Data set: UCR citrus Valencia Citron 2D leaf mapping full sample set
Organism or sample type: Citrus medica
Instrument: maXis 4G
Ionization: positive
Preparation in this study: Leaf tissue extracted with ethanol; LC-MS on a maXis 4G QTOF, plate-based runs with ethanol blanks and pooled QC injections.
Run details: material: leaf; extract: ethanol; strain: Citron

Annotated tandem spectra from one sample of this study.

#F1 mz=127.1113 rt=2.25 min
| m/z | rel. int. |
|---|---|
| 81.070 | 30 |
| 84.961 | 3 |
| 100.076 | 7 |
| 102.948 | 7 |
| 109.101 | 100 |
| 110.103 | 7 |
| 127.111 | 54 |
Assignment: The ion is C8H15O+.
Peaks:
- 81.070 C6H9+ loss of C2H6O
- 109.101 C8H13+ loss of H2O
- 127.111 precursor

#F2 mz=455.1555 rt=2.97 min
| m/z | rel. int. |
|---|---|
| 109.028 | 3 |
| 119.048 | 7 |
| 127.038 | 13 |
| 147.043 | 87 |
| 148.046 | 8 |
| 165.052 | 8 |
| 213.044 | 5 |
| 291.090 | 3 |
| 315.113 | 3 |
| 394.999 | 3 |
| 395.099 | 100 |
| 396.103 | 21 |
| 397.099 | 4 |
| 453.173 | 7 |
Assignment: Ion C21H27O11+, likely [M+H]+ of C21H26O11; structure open. Class: Cinnamic acids and derivatives.
Peaks:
- 119.048 C8H7O+
- 127.038 C6H7O3+
- 147.043 C9H7O2+
- 395.099 C18H19O10+ loss of C3H8O

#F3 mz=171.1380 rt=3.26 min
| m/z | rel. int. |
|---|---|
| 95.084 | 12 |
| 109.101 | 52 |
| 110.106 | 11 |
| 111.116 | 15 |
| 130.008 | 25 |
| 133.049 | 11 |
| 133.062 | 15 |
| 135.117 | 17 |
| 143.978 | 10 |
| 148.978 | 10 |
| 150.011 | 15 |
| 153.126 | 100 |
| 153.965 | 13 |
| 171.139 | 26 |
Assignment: Ion C10H19O2+, likely [M+H]+ of C10H18O2; structure open.
Chance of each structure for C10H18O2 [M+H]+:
- 7% 4-methyl-6-(2-methylpropyl)oxan-2-one, CC(C)CC1CC(C)CC(=O)O1
- 7% delta-Decalactone, CCCCCC1CCCC(=O)O1
- 4% 6-butyl-4-methyloxan-2-one, CCCCC1CC(C)CC(=O)O1
- 82% none of these
Peaks:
- 95.084 C7H11+ loss of C3H8O2
- 109.101 C8H13+ loss of C2H6O2
- 111.116 C8H15+ loss of C2H4O2
- 135.117 C10H15+ loss of 2 H2O
- 153.126 C10H17O+ loss of H2O
- 171.139 precursor

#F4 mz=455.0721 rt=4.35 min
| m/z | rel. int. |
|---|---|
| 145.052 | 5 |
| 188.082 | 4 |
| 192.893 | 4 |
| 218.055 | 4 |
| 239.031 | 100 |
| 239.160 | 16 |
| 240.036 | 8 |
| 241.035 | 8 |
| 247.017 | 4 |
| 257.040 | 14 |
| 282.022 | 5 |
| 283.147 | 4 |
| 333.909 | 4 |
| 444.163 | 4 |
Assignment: The ion is C24H16NaO8+. Class: Coumarins and derivatives.
Peaks:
- 239.031 C12H8NaO4+
- 241.035 C10H9O7+

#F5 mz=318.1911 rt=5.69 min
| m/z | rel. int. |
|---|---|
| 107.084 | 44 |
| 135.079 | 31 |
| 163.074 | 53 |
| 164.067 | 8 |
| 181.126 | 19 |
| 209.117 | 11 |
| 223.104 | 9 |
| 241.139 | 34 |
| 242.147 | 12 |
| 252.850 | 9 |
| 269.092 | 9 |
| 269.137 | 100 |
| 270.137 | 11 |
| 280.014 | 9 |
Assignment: Ion C15H28NO6+, likely [M+NH4]+ of C15H24O6; structure open.
Peaks:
- 107.084 C8H11+
- 135.079 C9H11O+
- 163.074 C10H11O2+
- 209.117 C12H17O3+
- 269.137 C14H21O5+ loss of CH7NO
